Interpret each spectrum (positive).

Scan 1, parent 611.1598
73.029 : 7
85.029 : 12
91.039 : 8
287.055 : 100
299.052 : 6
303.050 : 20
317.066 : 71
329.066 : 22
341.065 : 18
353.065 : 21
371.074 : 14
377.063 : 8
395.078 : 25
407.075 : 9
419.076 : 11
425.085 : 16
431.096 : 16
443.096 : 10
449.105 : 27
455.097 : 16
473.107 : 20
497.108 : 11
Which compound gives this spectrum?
Composition C27H31O16+; not identified further. tR 198 s.
Fragment ions: 497.108 = C25H21O11+; 473.107 = C23H21O11+; 431.096 = C21H19O10+; 353.065 = C19H13O7+; 341.065 = C18H13O7+; 329.066 = C17H13O7+; 317.066 = C16H13O7+; 303.050 = C15H11O7+; 287.055 = C15H11O6+; 91.039 = C3H7O3+; 85.029 = C4H5O2+

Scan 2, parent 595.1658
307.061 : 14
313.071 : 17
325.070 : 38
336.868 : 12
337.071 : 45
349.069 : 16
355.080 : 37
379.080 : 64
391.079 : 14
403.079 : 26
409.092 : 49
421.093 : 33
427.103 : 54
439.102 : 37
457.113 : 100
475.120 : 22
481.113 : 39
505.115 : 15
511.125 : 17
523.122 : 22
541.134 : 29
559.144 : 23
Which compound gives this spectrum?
C27H30O15, seen as [M+H]+. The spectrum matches Vicenin 2, C1(O)C(O)C(CO)OC(c2c(O)c(C3OC(CO)C(O)C(O)C3O)c3oc(-c4ccc(O)cc4)cc(=O)c3c2O)C1O (MSI level 2). Could also be 5,7-dihydroxy-3-(4-hydroxyphenyl)-6,8-bis[3,4,5-trihydroxy-6-(hydroxymethyl)oxan-2-yl]chromen-4-one (O=c1c(-c2ccc(O)cc2)coc2c(C3OC(CO)C(O)C(O)C3O)c(O)c(C3OC(CO)C(O)C(O)C3O)c(O)c12). (Phenylpropanoids and polyketides > Flavonoids). tR 195 s.
Fragment ions: 559.144 = C27H27O13+ (2 H2O lost); 541.134 = C27H25O12+ (3 H2O lost); 511.125 = C26H23O11+ (CH8O4 lost); 481.113 = C25H21O10+; 457.113 = C23H21O10+; 427.103 = C22H19O9+; 355.080 = C19H15O7+; 337.071 = C19H13O6+; 325.070 = C18H13O6+; 313.071 = C17H13O6+; 307.061 = C18H11O5+

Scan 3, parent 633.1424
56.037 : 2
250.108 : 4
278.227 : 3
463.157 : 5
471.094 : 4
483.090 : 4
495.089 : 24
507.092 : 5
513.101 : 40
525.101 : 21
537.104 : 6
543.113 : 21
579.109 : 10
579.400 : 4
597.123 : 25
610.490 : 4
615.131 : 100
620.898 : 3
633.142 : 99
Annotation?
[M+Na]+ of C27H30O16: Luteolin 6-C-glucoside 8-C-arabinoside, O=c1cc(-c2ccc(O)c(O)c2)oc2c(C3OC(CO)C(O)C(O)C3O)c(O)c(C3OC(CO)C(O)C(O)C3O)c(O)c12, or an isomer much like it. tR 190 s.
Fragment ions: 633.142 = C27H30NaO16+ precursor; 615.131 = C27H28NaO15+ (H2O lost); 537.104 = C27H21O12+ (H9NaO4 lost); 525.101 = C24H22NaO12+; 513.101 = C23H22NaO12+; 507.092 = C26H19O11+; 495.089 = C23H20NaO11+; 483.090 = C22H20NaO11+; 471.094 = C23H19O11+
Candidates for C27H30O16 [M+Na]+, with the chance of each: 0.29 Luteolin 6-C-glucoside 8-C-arabinoside, O=c1cc(-c2ccc(O)c(O)c2)oc2c(C3OC(CO)C(O)C(O)C3O)c(O)c(C3OC(CO)C(O)C(O)C3O)c(O)c12; 0.71 not listed

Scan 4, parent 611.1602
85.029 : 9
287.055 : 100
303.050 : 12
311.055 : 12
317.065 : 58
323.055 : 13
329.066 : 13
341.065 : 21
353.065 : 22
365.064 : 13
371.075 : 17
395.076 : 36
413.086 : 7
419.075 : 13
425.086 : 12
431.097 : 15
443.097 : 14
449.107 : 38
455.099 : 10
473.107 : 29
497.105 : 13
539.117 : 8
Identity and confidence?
Composition C27H31O16+; not identified further. tR 197 s.
Fragment ions: 539.117 = C27H23O12+ (H8O4 lost); 473.107 = C23H21O11+; 449.107 = C21H21O11+; 443.097 = C22H19O10+; 431.097 = C21H19O10+; 413.086 = C21H17O9+; 371.075 = C19H15O8+; 353.065 = C19H13O7+; 329.066 = C17H13O7+; 323.055 = C18H11O6+; 311.055 = C17H11O6+; 303.050 = C15H11O7+; 287.055 = C15H11O6+; 85.029 = C4H5O2+

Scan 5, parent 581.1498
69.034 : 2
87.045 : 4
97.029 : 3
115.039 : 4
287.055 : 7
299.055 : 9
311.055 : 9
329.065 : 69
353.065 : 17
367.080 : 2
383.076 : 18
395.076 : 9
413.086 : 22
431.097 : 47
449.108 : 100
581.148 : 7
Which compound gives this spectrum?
Composition C26H29O15+; not identified further. Likely class: Flavonoids. tR 203 s.
Fragment ions: 581.148 = C26H29O15+ precursor; 449.108 = C21H21O11+; 431.097 = C21H19O10+; 413.086 = C21H17O9+; 383.076 = C20H15O8+; 353.065 = C19H13O7+; 329.065 = C17H13O7+; 311.055 = C17H11O6+; 299.055 = C16H11O6+; 287.055 = C15H11O6+

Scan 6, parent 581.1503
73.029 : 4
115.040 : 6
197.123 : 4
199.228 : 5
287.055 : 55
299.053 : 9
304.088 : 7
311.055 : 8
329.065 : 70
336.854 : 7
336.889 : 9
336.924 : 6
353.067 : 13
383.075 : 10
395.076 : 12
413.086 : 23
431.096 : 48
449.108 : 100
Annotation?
Composition C26H29O15+; not identified further. tR 189 s.
Fragment ions: 449.108 = C21H21O11+; 431.096 = C21H19O10+; 413.086 = C21H17O9+; 353.067 = C19H13O7+; 329.065 = C17H13O7+; 311.055 = C17H11O6+; 287.055 = C15H11O6+; 115.040 = C5H7O3+

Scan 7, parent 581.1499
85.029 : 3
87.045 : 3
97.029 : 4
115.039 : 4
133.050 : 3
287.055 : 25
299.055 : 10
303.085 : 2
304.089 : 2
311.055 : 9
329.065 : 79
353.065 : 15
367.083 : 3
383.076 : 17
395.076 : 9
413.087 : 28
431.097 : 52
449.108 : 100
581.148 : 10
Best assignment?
Composition C26H29O15+; not identified further. Likely class: Flavonoids. tR 195 s.
Fragment ions: 581.148 = C26H29O15+ precursor; 449.108 = C21H21O11+; 431.097 = C21H19O10+; 413.087 = C21H17O9+; 383.076 = C20H15O8+; 353.065 = C19H13O7+; 329.065 = C17H13O7+; 311.055 = C17H11O6+; 299.055 = C16H11O6+; 287.055 = C15H11O6+; 115.039 = C5H7O3+

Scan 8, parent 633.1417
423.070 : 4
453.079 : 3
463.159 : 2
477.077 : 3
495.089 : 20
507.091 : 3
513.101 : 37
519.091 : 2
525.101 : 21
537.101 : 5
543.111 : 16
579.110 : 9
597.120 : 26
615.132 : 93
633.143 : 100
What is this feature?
[M+Na]+ of C27H30O16: Luteolin 6-C-glucoside 8-C-arabinoside, O=c1cc(-c2ccc(O)c(O)c2)oc2c(C3OC(CO)C(O)C(O)C3O)c(O)c(C3OC(CO)C(O)C(O)C3O)c(O)c12, or an isomer much like it. tR 191 s.
Fragment ions: 633.143 = C27H30NaO16+ precursor; 615.132 = C27H28NaO15+ (H2O lost); 543.111 = C24H24NaO13+ (C3H6O3 lost); 525.101 = C24H22NaO12+; 513.101 = C23H22NaO12+; 495.089 = C23H20NaO11+
Candidates for C27H30O16 [M+Na]+, with the chance of each: 0.29 Luteolin 6-C-glucoside 8-C-arabinoside, O=c1cc(-c2ccc(O)c(O)c2)oc2c(C3OC(CO)C(O)C(O)C3O)c(O)c(C3OC(CO)C(O)C(O)C3O)c(O)c12; 0.71 not listed

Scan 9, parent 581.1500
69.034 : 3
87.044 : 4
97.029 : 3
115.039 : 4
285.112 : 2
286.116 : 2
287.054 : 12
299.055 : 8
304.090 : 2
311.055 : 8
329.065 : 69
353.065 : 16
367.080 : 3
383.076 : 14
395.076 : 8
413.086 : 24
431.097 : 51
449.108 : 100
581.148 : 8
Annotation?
Composition C26H29O15+; not identified further. Likely class: Flavonoids. tR 199 s.
Fragment ions: 581.148 = C26H29O15+ precursor; 449.108 = C21H21O11+; 431.097 = C21H19O10+; 413.086 = C21H17O9+; 383.076 = C20H15O8+; 353.065 = C19H13O7+; 329.065 = C17H13O7+; 311.055 = C17H11O6+; 299.055 = C16H11O6+; 287.054 = C15H11O6+; 115.039 = C5H7O3+

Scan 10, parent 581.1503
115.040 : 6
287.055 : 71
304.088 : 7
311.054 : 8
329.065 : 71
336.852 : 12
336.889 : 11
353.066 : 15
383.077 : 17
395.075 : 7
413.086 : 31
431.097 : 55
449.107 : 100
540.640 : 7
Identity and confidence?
Composition C26H29O15+; not identified further. Likely class: Flavonoids. tR 188 s.
Fragment ions: 449.107 = C21H21O11+; 431.097 = C21H19O10+; 413.086 = C21H17O9+; 353.066 = C19H13O7+; 329.065 = C17H13O7+; 287.055 = C15H11O6+; 115.040 = C5H7O3+

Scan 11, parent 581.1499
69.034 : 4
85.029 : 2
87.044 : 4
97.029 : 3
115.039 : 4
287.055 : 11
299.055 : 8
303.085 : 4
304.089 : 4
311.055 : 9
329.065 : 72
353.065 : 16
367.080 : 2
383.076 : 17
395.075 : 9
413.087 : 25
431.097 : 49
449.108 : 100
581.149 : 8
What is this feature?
Composition C26H29O15+; not identified further. Likely class: Flavonoids. tR 200 s.
Fragment ions: 581.149 = C26H29O15+ precursor; 449.108 = C21H21O11+; 431.097 = C21H19O10+; 413.087 = C21H17O9+; 383.076 = C20H15O8+; 353.065 = C19H13O7+; 329.065 = C17H13O7+; 311.055 = C17H11O6+; 299.055 = C16H11O6+; 287.055 = C15H11O6+; 115.039 = C5H7O3+

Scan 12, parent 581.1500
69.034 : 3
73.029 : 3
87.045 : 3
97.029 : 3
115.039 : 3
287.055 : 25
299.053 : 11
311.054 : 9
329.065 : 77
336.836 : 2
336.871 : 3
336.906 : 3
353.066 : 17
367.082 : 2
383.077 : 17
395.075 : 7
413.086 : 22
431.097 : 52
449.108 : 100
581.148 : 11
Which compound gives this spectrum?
Composition C26H29O15+; not identified further. Likely class: Flavonoids. tR 194 s.
Fragment ions: 581.148 = C26H29O15+ precursor; 449.108 = C21H21O11+; 431.097 = C21H19O10+; 413.086 = C21H17O9+; 383.077 = C20H15O8+; 353.066 = C19H13O7+; 329.065 = C17H13O7+; 287.055 = C15H11O6+

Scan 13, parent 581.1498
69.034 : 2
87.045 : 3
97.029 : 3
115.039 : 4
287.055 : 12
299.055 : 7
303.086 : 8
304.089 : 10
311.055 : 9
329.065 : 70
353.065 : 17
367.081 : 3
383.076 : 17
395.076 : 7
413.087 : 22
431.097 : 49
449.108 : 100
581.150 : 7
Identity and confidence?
Composition C26H29O15+; not identified further. Likely class: Flavonoids. tR 201 s.
Fragment ions: 581.150 = C26H29O15+ precursor; 449.108 = C21H21O11+; 431.097 = C21H19O10+; 413.087 = C21H17O9+; 383.076 = C20H15O8+; 353.065 = C19H13O7+; 329.065 = C17H13O7+; 311.055 = C17H11O6+; 303.086 = C16H15O6+; 299.055 = C16H11O6+; 287.055 = C15H11O6+

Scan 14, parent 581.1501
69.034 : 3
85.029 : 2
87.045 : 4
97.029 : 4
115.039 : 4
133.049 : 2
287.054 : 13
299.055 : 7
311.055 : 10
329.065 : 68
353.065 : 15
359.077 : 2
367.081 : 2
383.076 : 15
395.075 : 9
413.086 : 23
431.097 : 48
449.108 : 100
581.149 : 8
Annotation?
Composition C26H29O15+; not identified further. Likely class: Flavonoids. tR 198 s.
Fragment ions: 581.149 = C26H29O15+ precursor; 449.108 = C21H21O11+; 431.097 = C21H19O10+; 413.086 = C21H17O9+; 383.076 = C20H15O8+; 353.065 = C19H13O7+; 329.065 = C17H13O7+; 311.055 = C17H11O6+; 299.055 = C16H11O6+; 287.054 = C15H11O6+

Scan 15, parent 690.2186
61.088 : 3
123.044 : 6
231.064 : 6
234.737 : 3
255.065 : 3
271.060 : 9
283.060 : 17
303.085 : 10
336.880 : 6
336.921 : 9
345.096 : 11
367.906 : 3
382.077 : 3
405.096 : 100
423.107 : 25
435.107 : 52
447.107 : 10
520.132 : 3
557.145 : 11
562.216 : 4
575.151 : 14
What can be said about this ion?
Not annotated. tR 173 s.

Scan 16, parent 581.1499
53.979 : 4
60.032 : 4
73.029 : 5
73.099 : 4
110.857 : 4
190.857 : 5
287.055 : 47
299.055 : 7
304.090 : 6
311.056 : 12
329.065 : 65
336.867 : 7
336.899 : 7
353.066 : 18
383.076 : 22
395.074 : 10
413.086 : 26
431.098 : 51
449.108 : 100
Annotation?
Composition C26H29O15+; not identified further. Likely class: Flavonoids. tR 190 s.
Fragment ions: 449.108 = C21H21O11+; 431.098 = C21H19O10+; 413.086 = C21H17O9+; 383.076 = C20H15O8+; 353.066 = C19H13O7+; 329.065 = C17H13O7+; 311.056 = C17H11O6+; 299.055 = C16H11O6+; 287.055 = C15H11O6+; 73.029 = C3H5O2+

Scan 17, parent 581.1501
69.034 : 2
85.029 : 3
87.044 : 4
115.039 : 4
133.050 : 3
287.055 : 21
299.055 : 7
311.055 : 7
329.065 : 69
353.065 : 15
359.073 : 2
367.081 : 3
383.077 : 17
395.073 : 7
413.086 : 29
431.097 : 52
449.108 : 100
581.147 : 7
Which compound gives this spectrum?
Composition C26H29O15+; not identified further. tR 196 s.
Fragment ions: 581.147 = C26H29O15+ precursor; 449.108 = C21H21O11+; 431.097 = C21H19O10+; 413.086 = C21H17O9+; 383.077 = C20H15O8+; 329.065 = C17H13O7+; 311.055 = C17H11O6+; 299.055 = C16H11O6+; 287.055 = C15H11O6+; 115.039 = C5H7O3+

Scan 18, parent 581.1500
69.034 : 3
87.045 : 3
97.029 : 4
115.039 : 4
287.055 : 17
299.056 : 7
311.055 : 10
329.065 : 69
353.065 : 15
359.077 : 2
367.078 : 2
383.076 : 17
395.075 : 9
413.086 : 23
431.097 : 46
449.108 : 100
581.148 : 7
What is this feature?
Composition C26H29O15+; not identified further. Likely class: Flavonoids. tR 197 s.
Fragment ions: 581.148 = C26H29O15+ precursor; 449.108 = C21H21O11+; 431.097 = C21H19O10+; 413.086 = C21H17O9+; 383.076 = C20H15O8+; 353.065 = C19H13O7+; 329.065 = C17H13O7+; 311.055 = C17H11O6+; 299.056 = C16H11O6+; 287.055 = C15H11O6+; 115.039 = C5H7O3+

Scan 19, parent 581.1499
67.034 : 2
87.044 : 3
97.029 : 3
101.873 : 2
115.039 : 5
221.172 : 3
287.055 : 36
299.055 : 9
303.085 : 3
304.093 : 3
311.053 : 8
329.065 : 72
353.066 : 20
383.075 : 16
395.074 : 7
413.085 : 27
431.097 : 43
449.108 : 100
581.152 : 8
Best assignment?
Composition C26H29O15+; not identified further. Likely class: Flavonoids. tR 192 s.
Fragment ions: 581.152 = C26H29O15+ precursor; 449.108 = C21H21O11+; 431.097 = C21H19O10+; 353.066 = C19H13O7+; 329.065 = C17H13O7+; 299.055 = C16H11O6+; 287.055 = C15H11O6+; 115.039 = C5H7O3+

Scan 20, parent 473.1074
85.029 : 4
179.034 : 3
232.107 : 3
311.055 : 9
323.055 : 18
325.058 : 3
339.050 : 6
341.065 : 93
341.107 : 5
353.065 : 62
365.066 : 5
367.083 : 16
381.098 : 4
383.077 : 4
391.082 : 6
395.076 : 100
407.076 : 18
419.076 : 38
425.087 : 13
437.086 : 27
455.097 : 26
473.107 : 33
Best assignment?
Composition C23H21O11+; not identified further. tR 190 s.
Fragment ions: 473.107 = C23H21O11+ precursor; 455.097 = C23H19O10+ (H2O lost); 437.086 = C23H17O9+ (2 H2O lost); 425.087 = C22H17O9+ (CH4O2 lost); 419.076 = C23H15O8+ (3 H2O lost); 407.076 = C22H15O8+ (CH6O3 lost); 395.076 = C21H15O8+ (C2H6O3 lost); 391.082 = C22H15O7+ (CH6O4 lost); 365.066 = C20H13O7+; 353.065 = C19H13O7+; 341.065 = C18H13O7+; 339.050 = C18H11O7+; 323.055 = C18H11O6+; 311.055 = C17H11O6+

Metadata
Organism or sample type: Dalbergia ecastaphyllum
Instrument: Orbitrap Fusion
Study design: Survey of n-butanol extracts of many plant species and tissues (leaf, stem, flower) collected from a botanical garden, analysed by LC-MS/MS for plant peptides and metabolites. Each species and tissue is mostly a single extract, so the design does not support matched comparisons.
Setting: botanical garden, adult live plants
Study: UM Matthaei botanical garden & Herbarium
Keywords: Plant peptides
